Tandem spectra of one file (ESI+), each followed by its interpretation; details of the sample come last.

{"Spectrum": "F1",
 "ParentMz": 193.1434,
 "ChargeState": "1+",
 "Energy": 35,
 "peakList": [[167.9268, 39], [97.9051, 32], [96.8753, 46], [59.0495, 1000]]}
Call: Ion formula C9H21O4+; adduct and structure open. (p = 0.97). Retention 826 s.
Fragment ions: 59.0495: C3H7O+

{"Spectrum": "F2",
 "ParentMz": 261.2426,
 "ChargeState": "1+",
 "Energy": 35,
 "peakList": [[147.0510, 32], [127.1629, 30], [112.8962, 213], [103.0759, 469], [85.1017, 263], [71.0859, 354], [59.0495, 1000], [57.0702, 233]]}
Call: Likely formula C15H32O3 ([M+H]+, ion C15H33O3+). Likely class: Organooxygen compounds. (p = 0.97). Retention 827 s.
Structure candidates for C15H32O3 [M+H]+, most likely first: 1-[2-(2-methoxyethoxy)ethoxy]decane, CCCCCCCCCCOCCOCCOC: 45%; not listed: 55%
Fragment ions: 57.0702: C4H9+; 59.0495: C3H7O+; 71.0859: C5H11+; 85.1017: C6H13+; 103.0759: C5H11O2+

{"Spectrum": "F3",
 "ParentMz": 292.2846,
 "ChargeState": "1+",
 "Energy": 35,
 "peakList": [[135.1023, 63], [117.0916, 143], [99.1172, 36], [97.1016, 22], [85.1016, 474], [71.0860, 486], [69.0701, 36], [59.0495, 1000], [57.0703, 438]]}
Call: Likely formula C16H34O3 ([M+NH4]+, ion C16H38NO3+). (p = 0.95). Retention 827 s.
Fragment ions: 57.0703: C4H9+; 59.0495: C3H7O+; 71.0860: C5H11+; 85.1016: C6H13+; 117.0916: C6H13O2+; 135.1023: C6H15O3+

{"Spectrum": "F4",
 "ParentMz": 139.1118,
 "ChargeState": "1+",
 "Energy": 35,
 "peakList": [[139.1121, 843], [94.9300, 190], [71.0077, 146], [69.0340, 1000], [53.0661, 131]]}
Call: Ion formula C9H15O+; adduct and structure open. (p = 1.00). Retention 826 s.
Structure candidates for C9H14O [M+H]+, most likely first: Isophorone, CC1=CC(=O)CC(C)(C)C1: 15%; not listed: 85%
Fragment ions: 69.0340: C4H5O+; 139.1121: C9H15O+ (precursor)

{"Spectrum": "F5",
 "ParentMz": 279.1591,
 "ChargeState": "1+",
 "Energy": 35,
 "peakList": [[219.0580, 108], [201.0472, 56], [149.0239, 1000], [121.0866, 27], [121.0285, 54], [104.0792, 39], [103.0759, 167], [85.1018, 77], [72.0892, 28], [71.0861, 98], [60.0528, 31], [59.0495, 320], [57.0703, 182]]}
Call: Likely formula C16H22O4 ([M+H]+, ion C16H23O4+). Likely class: Benzene and substituted derivatives. (p = 0.87). Retention 827 s.
Structure candidates for C16H22O4 [M+H]+, most likely first: Dibutyl phthalate, CCCCOC(=O)c1ccccc1C(=O)OCCCC: 30%; Octyl hydrogen phthalate, CCCCCCCCOC(=O)c1ccccc1C(=O)O: 7%; Diisobutyl phthalate, CC(C)COC(=O)c1ccccc1C(=O)OCC(C)C: 5%; not listed: 58%
Fragment ions: 57.0703: C4H9+; 59.0495: C3H7O+; 71.0861: C5H11+; 85.1018: C6H13+; 103.0759: C5H11O2+; 121.0285: C7H5O2+; 149.0239: C8H5O3+

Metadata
Sample origin: Vibrio cholerae
MS platform: Thermo Fusion Orbitrap
Study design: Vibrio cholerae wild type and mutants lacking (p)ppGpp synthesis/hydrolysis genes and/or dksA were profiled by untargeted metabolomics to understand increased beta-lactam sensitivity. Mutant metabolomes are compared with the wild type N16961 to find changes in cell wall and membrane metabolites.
Method: hilic pos
Material: bacterial cells
Strain: N16961 background
Run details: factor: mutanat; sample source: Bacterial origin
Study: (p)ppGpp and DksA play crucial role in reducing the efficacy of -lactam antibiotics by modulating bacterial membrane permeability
